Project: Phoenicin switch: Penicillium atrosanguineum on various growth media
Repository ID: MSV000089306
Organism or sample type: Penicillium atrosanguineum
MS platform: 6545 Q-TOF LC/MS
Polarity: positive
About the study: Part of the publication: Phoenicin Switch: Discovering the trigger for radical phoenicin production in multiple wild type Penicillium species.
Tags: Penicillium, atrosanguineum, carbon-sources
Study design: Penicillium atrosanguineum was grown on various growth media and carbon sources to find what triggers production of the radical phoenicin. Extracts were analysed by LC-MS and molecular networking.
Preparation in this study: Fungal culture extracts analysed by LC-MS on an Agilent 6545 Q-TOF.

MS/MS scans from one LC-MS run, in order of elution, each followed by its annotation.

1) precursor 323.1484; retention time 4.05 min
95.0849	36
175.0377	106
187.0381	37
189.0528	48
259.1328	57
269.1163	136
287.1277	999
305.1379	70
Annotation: Ion C17H23O6+, likely [M+H]+ of C17H22O6; structure open. (p = 0.93).
Annotated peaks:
- 259.1328 = C16H19O3+ loss of CH2O2 + H2O
- 269.1163 = C17H17O3+ loss of 3 H2O
- 287.1277 = C17H19O4+ loss of 2 H2O
- 305.1379 = C17H21O5+ loss of H2O

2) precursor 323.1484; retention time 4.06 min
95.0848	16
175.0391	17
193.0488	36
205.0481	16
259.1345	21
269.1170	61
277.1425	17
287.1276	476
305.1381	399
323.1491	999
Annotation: Ion C17H23O6+, likely [M+H]+ of C17H22O6; structure open. (p = 0.87).
Annotated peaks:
- 193.0488 = C10H9O4+ loss of C7H14O2
- 269.1170 = C17H17O3+ loss of 3 H2O
- 287.1276 = C17H19O4+ loss of 2 H2O
- 305.1381 = C17H21O5+ loss of H2O
- 323.1491 = C17H23O6+ (precursor)

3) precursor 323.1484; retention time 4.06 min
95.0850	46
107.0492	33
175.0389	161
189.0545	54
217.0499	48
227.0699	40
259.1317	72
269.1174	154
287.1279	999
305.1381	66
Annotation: Ion C17H23O6+, likely [M+H]+ of C17H22O6; structure open. (p = 0.93).
Annotated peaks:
- 95.0850 = C7H11+
- 175.0389 = C10H7O3+ loss of C7H16O3
- 189.0545 = C11H9O3+ loss of C6H14O3
- 259.1317 = C16H19O3+ loss of CH2O2 + H2O
- 269.1174 = C17H17O3+ loss of 3 H2O
- 287.1279 = C17H19O4+ loss of 2 H2O
- 305.1381 = C17H21O5+ loss of H2O

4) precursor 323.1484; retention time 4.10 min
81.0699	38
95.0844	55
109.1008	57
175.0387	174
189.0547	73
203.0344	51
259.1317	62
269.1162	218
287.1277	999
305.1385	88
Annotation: Ion C17H23O6+, likely [M+H]+ of C17H22O6; structure open. (p = 0.92).
Annotated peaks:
- 109.1008 = C8H13+
- 175.0387 = C10H7O3+ loss of C7H16O3
- 189.0547 = C11H9O3+ loss of C6H14O3
- 259.1317 = C16H19O3+ loss of CH2O2 + H2O
- 269.1162 = C17H17O3+ loss of 3 H2O
- 287.1277 = C17H19O4+ loss of 2 H2O
- 305.1385 = C17H21O5+ loss of H2O

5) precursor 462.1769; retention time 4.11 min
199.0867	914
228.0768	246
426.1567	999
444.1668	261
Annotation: Ion C24H24N5O5+, likely [M+H]+ of C24H23N5O5; structure open. Class: Diazanaphthalenes. (p = 0.98).
Possible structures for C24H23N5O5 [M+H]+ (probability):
- 3-hydroxyfumiquinazoline a, CC1NC2N(C1=O)c1ccccc1C2(O)CC1C(=O)NC(C)(O)c2nc3ccccc3c(=O)n21, p=18%
- other, p=82%
Annotated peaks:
- 199.0867 = C12H11N2O+
- 228.0768 = C12H10N3O2+
- 426.1567 = C24H20N5O3+ loss of 2 H2O
- 444.1668 = C24H22N5O4+ loss of H2O

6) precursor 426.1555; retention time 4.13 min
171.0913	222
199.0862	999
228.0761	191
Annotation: The ion is C24H20N5O3+. Class: Diazanaphthalenes. (p = 1.00).
Possible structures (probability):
- BRD-K35234321-001-01-9, CC1C(=O)N2c3ccccc3C3(O)CC4C(=O)NC(C)(c5nc6ccccc6c(=O)n54)N1C23 as [M+H-H2O]+, p=18%
- Fumiquinazoline, CC1NC2N(C1=O)c1ccccc1C21CC2C(=O)NC(C)(O1)c1nc3ccccc3c(=O)n12 as [M+H-H2O]+, p=13%
- O=C1NC2c3nc4ccccc4c(=O)n3C1CC21c2ccccc2N2C(=O)C3(CC3)NC21 as [M+H]+ (in silico), p=4%
- other, p=65%
Annotated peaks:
- 171.0913 = C11H11N2+
- 199.0862 = C12H11N2O+
- 228.0761 = C12H10N3O2+ loss of C12H10N2O

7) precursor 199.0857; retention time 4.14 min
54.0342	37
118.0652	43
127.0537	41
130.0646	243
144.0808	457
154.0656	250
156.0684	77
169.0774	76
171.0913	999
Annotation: Level 3: related to the [M+H]+ ion of 2-Amino-3H-phenoxazin-3-one, Nc1cc2nc3ccccc3oc-2cc1=O, with +H2 -O (-13.9793 Da). Likely C12H10N2O, observed as [M+H]+. The link is tentative. May be an in-source fragment of 5.
Annotated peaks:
- 118.0652 = C8H8N+ loss of C4H3NO
- 130.0646 = C9H8N+ loss of C3H3NO
- 144.0808 = C10H10N+ loss of C2HNO
- 154.0656 = C11H8N+ loss of CH3NO
- 171.0913 = C11H11N2+ loss of CO

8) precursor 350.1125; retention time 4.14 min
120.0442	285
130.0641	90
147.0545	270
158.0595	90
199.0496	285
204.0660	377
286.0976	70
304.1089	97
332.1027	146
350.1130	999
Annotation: Ion C19H16N3O4+, likely [M+H]+ of C19H15N3O4; structure open. (p = 0.95).
Annotated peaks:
- 120.0442 = C7H6NO+
- 130.0641 = C9H8N+
- 147.0545 = C8H7N2O+
- 158.0595 = C10H8NO+ loss of C9H8N2O3
- 199.0496 = C11H7N2O2+ loss of C8H9NO2
- 204.0660 = C11H10NO3+ loss of C8H6N2O
- 286.0976 = C18H12N3O+ loss of CH2O2 + H2O
- 304.1089 = C18H14N3O2+ loss of CH2O2
- 332.1027 = C19H14N3O3+ loss of H2O
- 350.1130 = C19H16N3O4+ (precursor)

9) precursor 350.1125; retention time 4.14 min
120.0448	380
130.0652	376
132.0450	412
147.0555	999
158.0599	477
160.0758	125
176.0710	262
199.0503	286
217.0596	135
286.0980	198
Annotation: Ion C19H16N3O4+, likely [M+H]+ of C19H15N3O4; structure open. (p = 0.96).
Annotated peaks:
- 120.0448 = C7H6NO+
- 130.0652 = C9H8N+
- 132.0450 = C8H6NO+
- 147.0555 = C8H7N2O+
- 158.0599 = C10H8NO+ loss of C9H8N2O3
- 160.0758 = C10H10NO+ loss of C9H6N2O3
- 176.0710 = C10H10NO2+ loss of C9H6N2O2
- 199.0503 = C11H7N2O2+ loss of C8H9NO2
- 217.0596 = C11H9N2O3+ loss of C8H7NO
- 286.0980 = C18H12N3O+ loss of CH2O2 + H2O

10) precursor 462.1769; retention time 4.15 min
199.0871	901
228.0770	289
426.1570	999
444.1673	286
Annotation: Ion C24H24N5O5+, likely [M+H]+ of C24H23N5O5; structure open. Class: Diazanaphthalenes. (p = 0.98).
Possible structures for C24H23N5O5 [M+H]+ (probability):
- 3-hydroxyfumiquinazoline a, CC1NC2N(C1=O)c1ccccc1C2(O)CC1C(=O)NC(C)(O)c2nc3ccccc3c(=O)n21, p=18%
- other, p=82%
Annotated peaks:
- 199.0871 = C12H11N2O+
- 228.0770 = C12H10N3O2+
- 426.1570 = C24H20N5O3+ loss of 2 H2O
- 444.1673 = C24H22N5O4+ loss of H2O

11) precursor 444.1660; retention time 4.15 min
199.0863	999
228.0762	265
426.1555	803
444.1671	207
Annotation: The ion is C24H22N5O4+. Class: Diazanaphthalenes. (p = 1.00).
Annotated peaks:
- 199.0863 = C12H11N2O+
- 228.0762 = C12H10N3O2+
- 426.1555 = C24H20N5O3+ loss of H2O
- 444.1671 = C24H22N5O4+ (precursor)

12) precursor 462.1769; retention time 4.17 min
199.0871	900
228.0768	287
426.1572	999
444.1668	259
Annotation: Ion C24H24N5O5+, likely [M+H]+ of C24H23N5O5; structure open. Class: Diazanaphthalenes. (p = 0.98).
Possible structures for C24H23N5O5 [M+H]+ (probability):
- 3-hydroxyfumiquinazoline a, CC1NC2N(C1=O)c1ccccc1C2(O)CC1C(=O)NC(C)(O)c2nc3ccccc3c(=O)n21, p=18%
- other, p=82%
Annotated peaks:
- 199.0871 = C12H11N2O+
- 228.0768 = C12H10N3O2+
- 426.1572 = C24H20N5O3+ loss of 2 H2O
- 444.1668 = C24H22N5O4+ loss of H2O

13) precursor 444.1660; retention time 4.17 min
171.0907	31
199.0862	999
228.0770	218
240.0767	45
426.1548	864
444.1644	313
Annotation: The ion is C24H22N5O4+. Class: Diazanaphthalenes. (p = 1.00).
Annotated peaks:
- 199.0862 = C12H11N2O+
- 228.0770 = C12H10N3O2+
- 240.0767 = C13H10N3O2+
- 426.1548 = C24H20N5O3+ loss of H2O
- 444.1644 = C24H22N5O4+ (precursor)

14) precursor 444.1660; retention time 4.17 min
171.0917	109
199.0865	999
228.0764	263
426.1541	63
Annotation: The ion is C24H22N5O4+. Class: Diazanaphthalenes. (p = 1.00).
Annotated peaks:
- 171.0917 = C11H11N2+
- 199.0865 = C12H11N2O+
- 228.0764 = C12H10N3O2+
- 426.1541 = C24H20N5O3+ loss of H2O

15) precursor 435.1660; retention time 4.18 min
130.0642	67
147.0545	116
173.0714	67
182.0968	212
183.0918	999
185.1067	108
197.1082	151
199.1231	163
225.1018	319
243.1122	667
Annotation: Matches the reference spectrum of Tryptoquivaline Q. Formula C23H22N4O5, ion [M+H]+, structure CC1(C)NC2N(C1=O)c1ccccc1C2(O)CC(C(=O)O)n1cnc2ccccc2c1=O. Regioisomers cannot be ruled out by MS2. Compound class: Diazanaphthalenes.
Annotated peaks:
- 130.0642 = C9H8N+
- 147.0545 = C8H7N2O+ (piece *n1cnc2ccccc2c1=O)
- 173.0714 = C10H9N2O+
- 182.0968 = C13H12N+
- 183.0918 = C12H11N2+
- 185.1067 = C12H13N2+
- 199.1231 = C13H15N2+
- 225.1018 = C14H13N2O+
- 243.1122 = C14H15N2O2+ loss of C9H8N2O3

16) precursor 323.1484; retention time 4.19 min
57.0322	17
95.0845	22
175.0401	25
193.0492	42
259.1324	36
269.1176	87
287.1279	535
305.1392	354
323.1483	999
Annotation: Ion C17H23O6+, likely [M+H]+ of C17H22O6; structure open. (p = 0.87).
Annotated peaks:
- 95.0845 = C7H11+
- 193.0492 = C10H9O4+ loss of C7H14O2
- 259.1324 = C16H19O3+ loss of CH2O2 + H2O
- 269.1176 = C17H17O3+ loss of 3 H2O
- 287.1279 = C17H19O4+ loss of 2 H2O
- 305.1392 = C17H21O5+ loss of H2O
- 323.1483 = C17H23O6+ (precursor)

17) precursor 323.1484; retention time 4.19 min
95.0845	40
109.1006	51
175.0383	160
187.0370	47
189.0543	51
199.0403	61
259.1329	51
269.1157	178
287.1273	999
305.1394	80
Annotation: Ion C17H23O6+, likely [M+H]+ of C17H22O6; structure open. (p = 0.92).
Annotated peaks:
- 95.0845 = C7H11+
- 109.1006 = C8H13+
- 175.0383 = C10H7O3+ loss of C7H16O3
- 189.0543 = C11H9O3+ loss of C6H14O3
- 259.1329 = C16H19O3+ loss of CH2O2 + H2O
- 269.1157 = C17H17O3+ loss of 3 H2O
- 287.1273 = C17H19O4+ loss of 2 H2O

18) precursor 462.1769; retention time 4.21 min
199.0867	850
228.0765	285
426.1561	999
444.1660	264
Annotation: Ion C24H24N5O5+, likely [M+H]+ of C24H23N5O5; structure open. Class: Diazanaphthalenes. (p = 0.98).
Possible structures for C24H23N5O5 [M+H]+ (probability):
- 3-hydroxyfumiquinazoline a, CC1NC2N(C1=O)c1ccccc1C2(O)CC1C(=O)NC(C)(O)c2nc3ccccc3c(=O)n21, p=18%
- other, p=82%
Annotated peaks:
- 199.0867 = C12H11N2O+
- 228.0765 = C12H10N3O2+
- 426.1561 = C24H20N5O3+ loss of 2 H2O
- 444.1660 = C24H22N5O4+ loss of H2O

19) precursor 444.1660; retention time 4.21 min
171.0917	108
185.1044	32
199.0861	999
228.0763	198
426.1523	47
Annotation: The ion is C24H22N5O4+. (p = 1.00).
Annotated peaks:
- 171.0917 = C11H11N2+
- 199.0861 = C12H11N2O+
- 228.0763 = C12H10N3O2+

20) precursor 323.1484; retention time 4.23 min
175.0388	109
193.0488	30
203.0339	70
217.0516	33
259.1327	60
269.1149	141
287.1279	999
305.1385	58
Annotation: Ion C17H23O6+, likely [M+H]+ of C17H22O6; structure open. (p = 0.92).
Annotated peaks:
- 175.0388 = C10H7O3+ loss of C7H16O3
- 259.1327 = C16H19O3+ loss of CH2O2 + H2O
- 287.1279 = C17H19O4+ loss of 2 H2O
- 305.1385 = C17H21O5+ loss of H2O

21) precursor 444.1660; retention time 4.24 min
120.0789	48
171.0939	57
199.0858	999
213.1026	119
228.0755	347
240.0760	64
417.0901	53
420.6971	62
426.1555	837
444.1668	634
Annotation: The ion is C24H22N5O4+. Class: Diazanaphthalenes. (p = 1.00).
Annotated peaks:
- 199.0858 = C12H11N2O+
- 213.1026 = C13H13N2O+
- 228.0755 = C12H10N3O2+
- 240.0760 = C13H10N3O2+
- 426.1555 = C24H20N5O3+ loss of H2O
- 444.1668 = C24H22N5O4+ (precursor)

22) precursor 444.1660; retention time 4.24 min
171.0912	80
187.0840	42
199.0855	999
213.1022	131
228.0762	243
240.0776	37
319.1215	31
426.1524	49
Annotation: The ion is C24H22N5O4+. (p = 1.00).
Annotated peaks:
- 171.0912 = C11H11N2+
- 199.0855 = C12H11N2O+
- 213.1022 = C13H13N2O+
- 228.0762 = C12H10N3O2+

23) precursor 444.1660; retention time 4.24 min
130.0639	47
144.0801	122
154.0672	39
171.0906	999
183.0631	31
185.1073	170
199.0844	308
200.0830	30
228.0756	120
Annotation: The ion is C24H22N5O4+. (p = 1.00).
Annotated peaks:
- 144.0801 = C10H10N+
- 171.0906 = C11H11N2+
- 185.1073 = C12H13N2+
- 228.0756 = C12H10N3O2+

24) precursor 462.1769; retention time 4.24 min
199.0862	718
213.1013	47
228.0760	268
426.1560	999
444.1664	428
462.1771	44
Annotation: Ion C24H24N5O5+, likely [M+H]+ of C24H23N5O5; structure open. Class: Diazanaphthalenes. (p = 0.98).
Possible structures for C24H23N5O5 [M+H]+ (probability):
- 3-hydroxyfumiquinazoline a, CC1NC2N(C1=O)c1ccccc1C2(O)CC1C(=O)NC(C)(O)c2nc3ccccc3c(=O)n21, p=18%
- other, p=82%
Annotated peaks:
- 199.0862 = C12H11N2O+
- 213.1013 = C13H13N2O+
- 228.0760 = C12H10N3O2+
- 426.1560 = C24H20N5O3+ loss of 2 H2O
- 444.1664 = C24H22N5O4+ loss of H2O
- 462.1771 = C24H24N5O5+ (precursor)

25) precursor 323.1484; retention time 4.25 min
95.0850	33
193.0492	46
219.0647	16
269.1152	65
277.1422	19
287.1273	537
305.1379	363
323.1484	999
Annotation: Ion C17H23O6+, likely [M+H]+ of C17H22O6; structure open. (p = 0.87).
Annotated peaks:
- 95.0850 = C7H11+
- 193.0492 = C10H9O4+ loss of C7H14O2
- 287.1273 = C17H19O4+ loss of 2 H2O
- 305.1379 = C17H21O5+ loss of H2O
- 323.1484 = C17H23O6+ (precursor)

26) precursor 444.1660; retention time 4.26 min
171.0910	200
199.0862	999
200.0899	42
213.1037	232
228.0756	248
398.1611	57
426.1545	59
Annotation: The ion is C24H22N5O4+. (p = 1.00).
Annotated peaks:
- 171.0910 = C11H11N2+
- 199.0862 = C12H11N2O+
- 228.0756 = C12H10N3O2+
- 398.1611 = C23H20N5O2+ loss of CH2O2
- 426.1545 = C24H20N5O3+ loss of H2O

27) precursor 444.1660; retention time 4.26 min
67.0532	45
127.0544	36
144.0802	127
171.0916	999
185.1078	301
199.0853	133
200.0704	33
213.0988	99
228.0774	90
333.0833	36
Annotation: Ion C24H22N5O4+, likely [M+H]+ of C24H21N5O4; structure open. Class: Diazanaphthalenes. (p = 0.92).
Possible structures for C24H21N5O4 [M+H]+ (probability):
- BRD-K35234321-001-01-9, CC1C(=O)N2c3ccccc3C3(O)CC4C(=O)NC(C)(c5nc6ccccc6c(=O)n54)N1C23, p=47%
- Fumiquinazoline, CC1NC2N(C1=O)c1ccccc1C21CC2C(=O)NC(C)(O1)c1nc3ccccc3c(=O)n12, p=16%
- Cottoquinazoline F, CC1NC2N(C1=O)c1ccccc1C21CC2C(=O)N(C)C(O1)c1nc3ccccc3c(=O)n12, p=8%
- CC1C(=O)N2C3N1c1ccccc1C3(O)CC1C(=O)NC2(C)c2nc3ccccc3c(=O)n21, p=6%
- other, p=23%
Annotated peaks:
- 67.0532 = C5H7+
- 144.0802 = C10H10N+
- 171.0916 = C11H11N2+
- 185.1078 = C12H13N2+

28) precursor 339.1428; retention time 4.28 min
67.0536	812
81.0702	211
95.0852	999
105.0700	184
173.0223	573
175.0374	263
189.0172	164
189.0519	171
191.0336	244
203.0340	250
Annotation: Ion C17H23O7+, likely [M+H]+ of C17H22O7; structure open. (p = 0.91).
Annotated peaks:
- 67.0536 = C5H7+
- 81.0702 = C6H9+
- 95.0852 = C7H11+
- 105.0700 = C8H9+
- 191.0336 = C10H7O4+ loss of C7H16O3

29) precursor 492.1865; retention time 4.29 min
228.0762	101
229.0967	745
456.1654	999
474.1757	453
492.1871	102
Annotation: Ion C25H26N5O6+, likely [M+H]+ of C25H25N5O6; structure open. Class: Diazanaphthalenes. (p = 0.94).
Possible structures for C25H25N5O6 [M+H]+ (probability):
- CC1(CO)NC2N(C1=O)c1ccccc1C2(O)CC1C(=O)NC(C)(O)c2nc3ccccc3c(=O)n21 (in silico), p=11%
- other, p=89%
Annotated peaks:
- 228.0762 = C12H10N3O2+
- 229.0967 = C13H13N2O2+
- 456.1654 = C25H22N5O4+ loss of 2 H2O
- 474.1757 = C25H24N5O5+ loss of H2O
- 492.1871 = C25H26N5O6+ (precursor)

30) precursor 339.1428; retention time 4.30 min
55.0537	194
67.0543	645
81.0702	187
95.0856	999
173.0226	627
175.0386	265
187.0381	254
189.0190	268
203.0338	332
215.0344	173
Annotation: Ion C17H23O7+, likely [M+H]+ of C17H22O7; structure open. (p = 0.92).
Annotated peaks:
- 55.0537 = C4H7+
- 67.0543 = C5H7+
- 81.0702 = C6H9+
- 95.0856 = C7H11+
- 175.0386 = C10H7O3+ loss of C7H16O4

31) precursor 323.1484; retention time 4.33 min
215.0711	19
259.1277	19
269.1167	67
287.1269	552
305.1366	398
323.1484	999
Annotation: Ion C17H23O6+, likely [M+H]+ of C17H22O6; structure open. (p = 0.87).
Annotated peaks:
- 269.1167 = C17H17O3+ loss of 3 H2O
- 287.1269 = C17H19O4+ loss of 2 H2O
- 305.1366 = C17H21O5+ loss of H2O
- 323.1484 = C17H23O6+ (precursor)

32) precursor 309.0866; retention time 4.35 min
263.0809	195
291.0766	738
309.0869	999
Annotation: Ion C17H13N2O4+, likely [M+H]+ of C17H12N2O4; structure open. (p = 0.96).
Possible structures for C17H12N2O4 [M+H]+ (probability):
- Flazin, O=C(O)c1cc2c([nH]c3ccccc32)c(-c2ccc(CO)o2)n1, p=43%
- Chaetominedione, O=c1[nH]c(=O)c(-c2ccc(CO)o2)c2[nH]c3ccccc3cc1-2, p=8%
- O=C(O)CN1C(=O)c2ccccc2N2C(=O)c3ccccc3C12, p=4%
- other, p=45%
Annotated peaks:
- 263.0809 = C16H11N2O2+ loss of CH2O2
- 291.0766 = C17H11N2O3+ loss of H2O
- 309.0869 = C17H13N2O4+ (precursor)

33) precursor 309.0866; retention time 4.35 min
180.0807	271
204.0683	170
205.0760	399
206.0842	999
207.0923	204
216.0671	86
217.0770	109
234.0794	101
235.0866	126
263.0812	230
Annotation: Ion C17H13N2O4+, likely [M+H]+ of C17H12N2O4; structure open. (p = 0.99).
Possible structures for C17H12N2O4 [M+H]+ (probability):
- Flazin, O=C(O)c1cc2c([nH]c3ccccc32)c(-c2ccc(CO)o2)n1, p=47%
- O=C1c2ccncc2-c2[nH]c(=O)c3cc(CO)c(CO)cc3c21, p=8%
- O=C1c2ncccc2-c2[nH]c(=O)c3cc(CO)c(CO)cc3c21, p=7%
- O=C1c2cnccc2-c2[nH]c(=O)c3cc(CO)c(CO)cc3c21, p=6%
- Cc1c(C(=O)O)cc2n(c1=O)C(O)c1cc3ccccc3nc1-2 (in silico), p=3%
- other, p=29%
Annotated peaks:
- 180.0807 = C13H10N+ loss of C4H3NO4
- 204.0683 = C14H8N2+•
- 205.0760 = C14H9N2+ loss of C3H4O4
- 206.0842 = C14H10N2+•
- 207.0923 = C14H11N2+ loss of C3H2O4
- 234.0794 = C15H10N2O+•
- 235.0866 = C15H11N2O+ loss of C2H2O3
- 263.0812 = C16H11N2O2+ loss of CH2O2

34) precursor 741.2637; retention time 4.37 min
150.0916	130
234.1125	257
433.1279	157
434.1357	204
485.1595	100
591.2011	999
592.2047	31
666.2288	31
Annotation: Unassigned.

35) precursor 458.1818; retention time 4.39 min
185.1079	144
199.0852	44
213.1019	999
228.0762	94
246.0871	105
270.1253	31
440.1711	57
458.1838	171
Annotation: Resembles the [M+H]+ spectrum of BRD-K35234321-001-01-9 (CC1C(=O)N2c3ccccc3C3(O)CC4C(=O)NC(C)(c5nc6ccccc6c(=O)n54)N1C23, m/z 444.1666); the precursor differs by +CH2. Formula C25H23N5O4, [M+H]+. Treat the relationship as a lead only.
Annotated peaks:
- 185.1079 = C12H13N2+
- 213.1019 = C13H13N2O+
- 228.0762 = C12H10N3O2+
- 246.0871 = C12H12N3O3+
- 440.1711 = C25H22N5O3+ loss of H2O
- 458.1838 = C25H24N5O4+ (precursor)

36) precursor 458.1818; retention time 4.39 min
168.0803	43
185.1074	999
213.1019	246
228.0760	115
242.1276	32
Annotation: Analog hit: Scequinadoline I | CC(C)C1(O)NC(=O)C(CC2(O)c3ccccc3N3C(=O)C(C)(C)NC32)n2c1nc1ccccc1c2=O | [M+H-H2O]+ | delta -28.0313 | -C2H4. That gives C25H24N5O4+. The scaffold is a hypothesis.
Annotated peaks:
- 168.0803 = C12H10N+
- 185.1074 = C12H13N2+
- 213.1019 = C13H13N2O+
- 228.0760 = C12H10N3O2+

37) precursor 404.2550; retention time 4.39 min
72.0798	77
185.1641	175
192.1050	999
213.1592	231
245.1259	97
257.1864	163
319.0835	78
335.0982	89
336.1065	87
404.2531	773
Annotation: Unknown.

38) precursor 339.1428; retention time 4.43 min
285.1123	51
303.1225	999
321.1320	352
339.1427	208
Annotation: Ion C17H23O7+, likely [M+H]+ of C17H22O7; structure open. (p = 0.85).
Annotated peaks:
- 285.1123 = C17H17O4+ loss of 3 H2O
- 303.1225 = C17H19O5+ loss of 2 H2O
- 321.1320 = C17H21O6+ loss of H2O
- 339.1427 = C17H23O7+ (precursor)
